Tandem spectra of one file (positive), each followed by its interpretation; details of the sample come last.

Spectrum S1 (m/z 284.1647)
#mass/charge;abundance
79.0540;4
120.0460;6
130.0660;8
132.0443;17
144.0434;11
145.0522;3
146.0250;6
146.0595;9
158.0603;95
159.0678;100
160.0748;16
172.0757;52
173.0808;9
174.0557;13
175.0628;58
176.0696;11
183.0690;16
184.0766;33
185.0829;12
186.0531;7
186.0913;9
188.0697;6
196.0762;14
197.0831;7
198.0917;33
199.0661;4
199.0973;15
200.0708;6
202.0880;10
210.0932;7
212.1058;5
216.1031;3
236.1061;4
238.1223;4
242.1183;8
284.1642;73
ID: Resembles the [M+H]+ spectrum of a known compound (CCCCCC=CCc1c(C)c(O)c2ccccc2[n+]1[O-], m/z 286.1802); the precursor differs by -H2. Likely C18H21NO2, observed as [M+H]+. Likely change: two fewer hydrogens (one more ring or double bond). The scaffold is a hypothesis. Observed at 5.4 min.
Peak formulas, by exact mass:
- m/z 284.1642 precursor
- m/z 238.1223 C16H16NO+ (loss of C2H6O)
- m/z 200.0708 C12H10NO2+ (loss of C6H12)
- m/z 198.0917 C13H12NO+ (loss of C5H10O)
- m/z 196.0762 C13H10NO+ (loss of C5H12O)
- m/z 188.0697 C11H10NO2+ (loss of C7H12)
- m/z 186.0913 C12H12NO+ (loss of C6H10O)
- m/z 184.0766 C12H10NO+
- m/z 176.0696 C10H10NO2+
- m/z 175.0628 C10H9NO2+•
- m/z 174.0557 C10H8NO2+
- m/z 172.0757 C11H10NO+
- m/z 160.0748 C10H10NO+
- m/z 159.0678 C10H9NO+•
- m/z 158.0603 C10H8NO+
- m/z 146.0595 C9H8NO+
- m/z 144.0434 C9H6NO+
- m/z 132.0443 C8H6NO+
- m/z 130.0660 C9H8N+

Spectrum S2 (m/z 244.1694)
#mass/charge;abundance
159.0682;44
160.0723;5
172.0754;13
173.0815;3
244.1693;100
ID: Best structure, with high confidence: HHQ, CCCCCCCc1cc(=O)c2ccccc2[nH]1 (C16H21NO, [M+H]+). Observed at 5.4 min.
Peak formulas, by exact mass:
- m/z 244.1693 precursor
- m/z 172.0754 C11H10NO+ from *CCc1cc(=O)c2ccccc2[nH]1
- m/z 159.0682 C10H9NO+•
Ranked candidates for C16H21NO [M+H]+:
- HHQ, CCCCCCCc1cc(=O)c2ccccc2[nH]1, p=1.00
- none of these, p=0.00

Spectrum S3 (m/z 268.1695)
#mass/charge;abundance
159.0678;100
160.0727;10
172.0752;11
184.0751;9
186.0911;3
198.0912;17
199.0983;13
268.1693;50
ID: Ion C18H22NO+, likely [M+H]+ of C18H21NO; structure open. Class: Quinolines and derivatives. Observed at 5.3 min.
Peak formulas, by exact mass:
- m/z 268.1693 precursor
- m/z 199.0983 C13H13NO+•
- m/z 198.0912 C13H12NO+ (loss of C5H10)
- m/z 184.0751 C12H10NO+ (loss of C6H12)
- m/z 172.0752 C11H10NO+ (loss of C7H12)
- m/z 159.0678 C10H9NO+•
Ranked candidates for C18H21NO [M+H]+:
- 2-nona-3,6-dienyl-1H-quinolin-4-one, CCC=CCC=CCCc1cc(=O)c2ccccc2[nH]1, p=0.30
- none of these, p=0.70

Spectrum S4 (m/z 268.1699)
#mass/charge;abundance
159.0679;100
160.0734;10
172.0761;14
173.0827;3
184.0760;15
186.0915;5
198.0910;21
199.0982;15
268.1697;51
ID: Ion C18H22NO+, likely [M+H]+ of C18H21NO; structure open. Class: Quinolines and derivatives. Observed at 5.3 min.
Peak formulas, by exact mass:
- m/z 268.1697 precursor
- m/z 199.0982 C13H13NO+•
- m/z 198.0910 C13H12NO+ (loss of C5H10)
- m/z 186.0915 C12H12NO+ (loss of C6H10)
- m/z 184.0760 C12H10NO+ (loss of C6H12)
- m/z 172.0761 C11H10NO+ (loss of C7H12)
- m/z 159.0679 C10H9NO+•
Ranked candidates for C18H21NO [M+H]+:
- 2-nona-3,6-dienyl-1H-quinolin-4-one, CCC=CCC=CCCc1cc(=O)c2ccccc2[nH]1, p=0.30
- none of these, p=0.70

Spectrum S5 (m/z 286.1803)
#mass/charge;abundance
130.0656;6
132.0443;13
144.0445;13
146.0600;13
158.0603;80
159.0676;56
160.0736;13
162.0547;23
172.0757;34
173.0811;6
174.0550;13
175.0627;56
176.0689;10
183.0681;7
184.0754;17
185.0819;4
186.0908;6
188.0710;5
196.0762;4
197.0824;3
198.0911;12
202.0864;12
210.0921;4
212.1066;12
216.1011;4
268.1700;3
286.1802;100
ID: Ion formula C18H24NO2+; adduct and structure open. Observed at 5.8 min.
Peak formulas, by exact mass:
- m/z 286.1802 precursor
- m/z 268.1700 C18H22NO+ (loss of H2O)
- m/z 216.1011 C13H14NO2+ (loss of C5H10)
- m/z 212.1066 C14H14NO+ (loss of C4H10O)
- m/z 202.0864 C12H12NO2+ (loss of C6H12)
- m/z 198.0911 C13H12NO+ (loss of C5H12O)
- m/z 188.0710 C11H10NO2+ (loss of C7H14)
- m/z 186.0908 C12H12NO+
- m/z 184.0754 C12H10NO+
- m/z 175.0627 C10H9NO2+•
- m/z 174.0550 C10H8NO2+
- m/z 172.0757 C11H10NO+
- m/z 162.0547 C9H8NO2+
- m/z 159.0676 C10H9NO+•
- m/z 158.0603 C10H8NO+
- m/z 146.0600 C9H8NO+
- m/z 144.0445 C9H6NO+
- m/z 132.0443 C8H6NO+
- m/z 130.0656 C9H8N+

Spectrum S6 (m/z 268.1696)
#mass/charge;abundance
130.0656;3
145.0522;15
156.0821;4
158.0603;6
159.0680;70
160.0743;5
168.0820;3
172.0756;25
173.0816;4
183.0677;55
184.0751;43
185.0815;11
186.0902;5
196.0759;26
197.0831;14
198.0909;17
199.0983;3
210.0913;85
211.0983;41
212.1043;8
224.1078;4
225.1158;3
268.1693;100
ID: Formula only (level 4): C18H21NO, [M+H]+. Observed at 5.8 min.
Peak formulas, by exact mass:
- m/z 268.1693 precursor
- m/z 224.1078 C15H14NO+ (loss of C3H8)
- m/z 211.0983 C14H13NO+•
- m/z 210.0913 C14H12NO+ (loss of C4H10)
- m/z 198.0909 C13H12NO+ (loss of C5H10)
- m/z 197.0831 C13H11NO+•
- m/z 196.0759 C13H10NO+ (loss of C5H12)
- m/z 184.0751 C12H10NO+ (loss of C6H12)
- m/z 183.0677 C12H9NO+•
- m/z 172.0756 C11H10NO+ (loss of C7H12)
- m/z 159.0680 C10H9NO+•
- m/z 158.0603 C10H8NO+
- m/z 145.0522 C9H7NO+•

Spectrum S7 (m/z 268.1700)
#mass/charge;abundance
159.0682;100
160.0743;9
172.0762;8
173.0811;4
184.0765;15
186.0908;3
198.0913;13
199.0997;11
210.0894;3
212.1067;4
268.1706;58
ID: Ion C18H22NO+, likely [M+H]+ of C18H21NO; structure open. Class: Quinolines and derivatives. Observed at 5.2 min.
Peak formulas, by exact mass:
- m/z 268.1706 precursor
- m/z 199.0997 C13H13NO+•
- m/z 198.0913 C13H12NO+ (loss of C5H10)
- m/z 184.0765 C12H10NO+ (loss of C6H12)
- m/z 172.0762 C11H10NO+ (loss of C7H12)
- m/z 159.0682 C10H9NO+•
Ranked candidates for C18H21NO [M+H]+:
- 2-nona-3,6-dienyl-1H-quinolin-4-one, CCC=CCC=CCCc1cc(=O)c2ccccc2[nH]1, p=0.30
- none of these, p=0.70

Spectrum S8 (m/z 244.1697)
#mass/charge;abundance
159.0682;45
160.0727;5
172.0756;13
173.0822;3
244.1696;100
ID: Best structure, with high confidence: HHQ, CCCCCCCc1cc(=O)c2ccccc2[nH]1 (C16H21NO, [M+H]+). Observed at 5.4 min.
Peak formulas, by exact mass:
- m/z 244.1696 precursor
- m/z 172.0756 C11H10NO+ from *CCc1cc(=O)c2ccccc2[nH]1
- m/z 159.0682 C10H9NO+•
Ranked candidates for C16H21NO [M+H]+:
- HHQ, CCCCCCCc1cc(=O)c2ccccc2[nH]1, p=1.00
- none of these, p=0.00

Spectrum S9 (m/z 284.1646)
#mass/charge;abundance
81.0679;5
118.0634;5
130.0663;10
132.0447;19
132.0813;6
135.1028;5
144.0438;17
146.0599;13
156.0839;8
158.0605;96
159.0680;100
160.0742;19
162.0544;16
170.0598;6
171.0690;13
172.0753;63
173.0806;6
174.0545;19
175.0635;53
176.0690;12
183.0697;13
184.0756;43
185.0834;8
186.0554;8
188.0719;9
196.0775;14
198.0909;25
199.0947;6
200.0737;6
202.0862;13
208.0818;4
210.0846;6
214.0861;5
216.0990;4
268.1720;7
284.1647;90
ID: Level 3: related to the [M+H]+ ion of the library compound, CCCCCC=CCc1c(C)c(O)c2ccccc2[n+]1[O-], with -H2 (-2.0157 Da). So [M+H]+ of C18H21NO2. Reads as two fewer hydrogens (one more ring or double bond). The link is tentative. Observed at 5.4 min.
Peak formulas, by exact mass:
- m/z 284.1647 precursor
- m/z 214.0861 C13H12NO2+ (loss of C5H10)
- m/z 202.0862 C12H12NO2+ (loss of C6H10)
- m/z 198.0909 C13H12NO+ (loss of C5H10O)
- m/z 186.0554 C11H8NO2+ (loss of C7H14)
- m/z 184.0756 C12H10NO+
- m/z 175.0635 C10H9NO2+•
- m/z 174.0545 C10H8NO2+
- m/z 172.0753 C11H10NO+
- m/z 170.0598 C11H8NO+
- m/z 162.0544 C9H8NO2+
- m/z 159.0680 C10H9NO+•
- m/z 158.0605 C10H8NO+
- m/z 146.0599 C9H8NO+
- m/z 144.0438 C9H6NO+
- m/z 132.0813 C9H10N+
- m/z 132.0447 C8H6NO+

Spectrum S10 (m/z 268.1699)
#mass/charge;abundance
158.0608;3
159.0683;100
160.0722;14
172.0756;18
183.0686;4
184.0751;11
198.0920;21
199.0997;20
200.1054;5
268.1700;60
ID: Ion C18H22NO+, likely [M+H]+ of C18H21NO; structure open. Observed at 5.3 min.
Peak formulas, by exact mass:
- m/z 268.1700 precursor
- m/z 199.0997 C13H13NO+•
- m/z 198.0920 C13H12NO+ (loss of C5H10)
- m/z 184.0751 C12H10NO+ (loss of C6H12)
- m/z 172.0756 C11H10NO+ (loss of C7H12)
- m/z 159.0683 C10H9NO+•
Ranked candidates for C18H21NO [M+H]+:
- 2-nona-3,6-dienyl-1H-quinolin-4-one, CCC=CCC=CCCc1cc(=O)c2ccccc2[nH]1, p=0.30
- none of these, p=0.70

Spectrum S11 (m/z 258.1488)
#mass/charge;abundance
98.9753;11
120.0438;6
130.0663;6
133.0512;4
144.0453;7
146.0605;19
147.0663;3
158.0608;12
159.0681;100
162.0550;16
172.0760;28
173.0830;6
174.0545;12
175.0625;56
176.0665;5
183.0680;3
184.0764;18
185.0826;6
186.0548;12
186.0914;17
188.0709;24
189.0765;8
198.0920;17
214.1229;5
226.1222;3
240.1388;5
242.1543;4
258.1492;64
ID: Ion C16H20NO2+, likely [M+H]+ of C16H19NO2; structure open. Class: Quinolines and derivatives. Observed at 5.3 min.
Peak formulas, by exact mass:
- m/z 258.1492 precursor
- m/z 240.1388 C16H18NO+ (loss of H2O)
- m/z 214.1229 C14H16NO+ (loss of C2H4O)
- m/z 198.0920 C13H12NO+ (loss of C3H8O)
- m/z 188.0709 C11H10NO2+ (loss of C5H10)
- m/z 186.0914 C12H12NO+ (loss of C4H8O)
- m/z 186.0548 C11H8NO2+ (loss of C5H12)
- m/z 184.0764 C12H10NO+ (loss of C4H10O)
- m/z 175.0625 C10H9NO2+•
- m/z 174.0545 C10H8NO2+ (loss of C6H12)
- m/z 172.0760 C11H10NO+ (loss of C5H10O)
- m/z 162.0550 C9H8NO2+ (loss of C7H12)
- m/z 159.0681 C10H9NO+•
- m/z 158.0608 C10H8NO+
- m/z 146.0605 C9H8NO+
- m/z 144.0453 C9H6NO+
- m/z 120.0438 C7H6NO+

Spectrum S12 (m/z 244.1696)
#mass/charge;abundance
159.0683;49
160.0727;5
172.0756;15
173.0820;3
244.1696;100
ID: Best structure, with high confidence: HHQ, CCCCCCCc1cc(=O)c2ccccc2[nH]1 (C16H21NO, [M+H]+). Class: Quinolines and derivatives. Observed at 5.3 min.
Peak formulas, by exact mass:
- m/z 244.1696 precursor
- m/z 172.0756 C11H10NO+ from *CCc1cc(=O)c2ccccc2[nH]1
- m/z 159.0683 C10H9NO+•
Ranked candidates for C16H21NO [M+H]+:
- HHQ, CCCCCCCc1cc(=O)c2ccccc2[nH]1, p=1.00
- none of these, p=0.00

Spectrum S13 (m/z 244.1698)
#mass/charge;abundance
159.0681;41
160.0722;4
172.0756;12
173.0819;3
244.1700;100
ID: Best structure, with high confidence: HHQ, CCCCCCCc1cc(=O)c2ccccc2[nH]1 (C16H21NO, [M+H]+). Observed at 5.3 min.
Peak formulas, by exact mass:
- m/z 244.1700 precursor
- m/z 172.0756 C11H10NO+ from *CCc1cc(=O)c2ccccc2[nH]1
- m/z 159.0681 C10H9NO+•
Ranked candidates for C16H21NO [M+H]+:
- HHQ, CCCCCCCc1cc(=O)c2ccccc2[nH]1, p=1.00
- none of these, p=0.00

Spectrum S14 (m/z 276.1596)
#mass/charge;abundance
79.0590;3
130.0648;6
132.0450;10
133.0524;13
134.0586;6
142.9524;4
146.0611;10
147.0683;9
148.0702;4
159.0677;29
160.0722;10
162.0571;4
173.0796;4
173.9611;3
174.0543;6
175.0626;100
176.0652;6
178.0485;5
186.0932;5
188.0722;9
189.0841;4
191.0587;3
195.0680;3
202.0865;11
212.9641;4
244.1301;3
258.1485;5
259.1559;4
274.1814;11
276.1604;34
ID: Ion C16H22NO3+, likely [M+H]+ of C16H21NO3; structure open. Observed at 5.8 min.
Peak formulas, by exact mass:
- m/z 276.1604 precursor
- m/z 258.1485 C16H20NO2+ (loss of H2O)
- m/z 202.0865 C12H12NO2+ (loss of C4H10O)
- m/z 175.0626 C10H9NO2+•
- m/z 174.0543 C10H8NO2+
- m/z 159.0677 C10H9NO+•
- m/z 133.0524 C8H7NO+•
- m/z 132.0450 C8H6NO+
- m/z 130.0648 C9H8N+
Ranked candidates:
- CCCCCCCc1c(O)c(O)c2ccccc2[n+]1[O-] as [M+H]+ (in silico), p=0.07
- 1-hydroxy-2-(7-hydroxyheptyl)quinolin-1-ium-4-ol, OCCCCCCCc1cc(O)c2ccccc2[n+]1O as [M+H]+, p=0.04
- 3-hydroxy-2-(7-hydroxyheptyl)-1H-quinolin-4-one, OCCCCCCCc1nc2ccccc2c(O)c1O as [M+H]+ (in silico), p=0.03
- none of these, p=0.86

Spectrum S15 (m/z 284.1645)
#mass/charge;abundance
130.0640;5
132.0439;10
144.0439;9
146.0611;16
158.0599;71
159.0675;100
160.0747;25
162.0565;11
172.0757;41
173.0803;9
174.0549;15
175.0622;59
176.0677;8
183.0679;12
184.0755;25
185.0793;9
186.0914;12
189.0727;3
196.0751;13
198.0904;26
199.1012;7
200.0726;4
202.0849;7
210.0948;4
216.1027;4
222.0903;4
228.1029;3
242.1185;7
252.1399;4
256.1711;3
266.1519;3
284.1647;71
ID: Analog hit: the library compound | CCCCCC=CCc1c(C)c(O)c2ccccc2[n+]1[O-] | [M+H]+ | delta -2.0157 | -H2. Ion C18H22NO2+, neutral C18H21NO2. Suggests two fewer hydrogens (one more ring or double bond). The scaffold is a hypothesis. Observed at 5.4 min.
Peak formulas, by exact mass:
- m/z 284.1647 precursor
- m/z 216.1027 C13H14NO2+ (loss of C5H8)
- m/z 198.0904 C13H12NO+ (loss of C5H10O)
- m/z 196.0751 C13H10NO+ (loss of C5H12O)
- m/z 186.0914 C12H12NO+ (loss of C6H10O)
- m/z 184.0755 C12H10NO+
- m/z 183.0679 C12H9NO+•
- m/z 175.0622 C10H9NO2+•
- m/z 174.0549 C10H8NO2+
- m/z 172.0757 C11H10NO+
- m/z 160.0747 C10H10NO+
- m/z 159.0675 C10H9NO+•
- m/z 158.0599 C10H8NO+
- m/z 144.0439 C9H6NO+
- m/z 132.0439 C8H6NO+

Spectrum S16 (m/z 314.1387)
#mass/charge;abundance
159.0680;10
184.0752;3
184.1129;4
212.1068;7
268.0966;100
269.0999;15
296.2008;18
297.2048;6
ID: Ion formula C18H20NO4+; adduct and structure open. Class: Coumarins and derivatives. Observed at 5.6 min.
Peak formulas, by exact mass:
- m/z 268.0966 C16H14NO3+ (loss of C2H6O)
- m/z 212.1068 C14H14NO+

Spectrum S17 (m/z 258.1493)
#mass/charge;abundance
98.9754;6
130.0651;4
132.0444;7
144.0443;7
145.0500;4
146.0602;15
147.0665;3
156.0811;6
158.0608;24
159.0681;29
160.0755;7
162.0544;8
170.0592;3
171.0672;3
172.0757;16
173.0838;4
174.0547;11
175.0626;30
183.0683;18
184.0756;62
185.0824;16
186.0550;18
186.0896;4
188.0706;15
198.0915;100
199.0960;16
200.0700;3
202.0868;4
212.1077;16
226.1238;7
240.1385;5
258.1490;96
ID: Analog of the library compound (CCCCCC=CCc1c(C)c(O)c2ccccc2[n+]1[O-]); mass difference -28.0313, -C2H4. That gives C16H19NO2 ([M+H]+). The link is tentative. Observed at 5.3 min.
Peak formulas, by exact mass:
- m/z 258.1490 precursor
- m/z 240.1385 C16H18NO+ (loss of H2O)
- m/z 212.1077 C14H14NO+ (loss of C2H6O)
- m/z 202.0868 C12H12NO2+ (loss of C4H8)
- m/z 198.0915 C13H12NO+ (loss of C3H8O)
- m/z 188.0706 C11H10NO2+ (loss of C5H10)
- m/z 186.0550 C11H8NO2+ (loss of C5H12)
- m/z 184.0756 C12H10NO+ (loss of C4H10O)
- m/z 183.0683 C12H9NO+•
- m/z 175.0626 C10H9NO2+•
- m/z 174.0547 C10H8NO2+ (loss of C6H12)
- m/z 172.0757 C11H10NO+ (loss of C5H10O)
- m/z 170.0592 C11H8NO+ (loss of C5H12O)
- m/z 162.0544 C9H8NO2+ (loss of C7H12)
- m/z 160.0755 C10H10NO+ (loss of C6H10O)
- m/z 159.0681 C10H9NO+•
- m/z 158.0608 C10H8NO+
- m/z 156.0811 C11H10N+
- m/z 146.0602 C9H8NO+
- m/z 144.0443 C9H6NO+
- m/z 132.0444 C8H6NO+
- m/z 130.0651 C9H8N+

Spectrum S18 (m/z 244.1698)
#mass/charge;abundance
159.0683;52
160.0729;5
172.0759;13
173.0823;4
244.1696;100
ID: Best structure, with high confidence: HHQ, CCCCCCCc1cc(=O)c2ccccc2[nH]1 (C16H21NO, [M+H]+). Observed at 5.3 min.
Peak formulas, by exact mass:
- m/z 244.1696 precursor
- m/z 172.0759 C11H10NO+ from *CCc1cc(=O)c2ccccc2[nH]1
- m/z 159.0683 C10H9NO+•
Ranked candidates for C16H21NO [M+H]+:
- HHQ, CCCCCCCc1cc(=O)c2ccccc2[nH]1, p=1.00
- none of these, p=0.00

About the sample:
Organism: Pseudomonas aeruginosa
Instrument: impact
Setting: static 24-well plate, 37 C
Strain: PAO1
Medium: Winstanley artificial sputum medium
Time: 72 h
Porcine gastric mucin % w/v: 0.5
Project: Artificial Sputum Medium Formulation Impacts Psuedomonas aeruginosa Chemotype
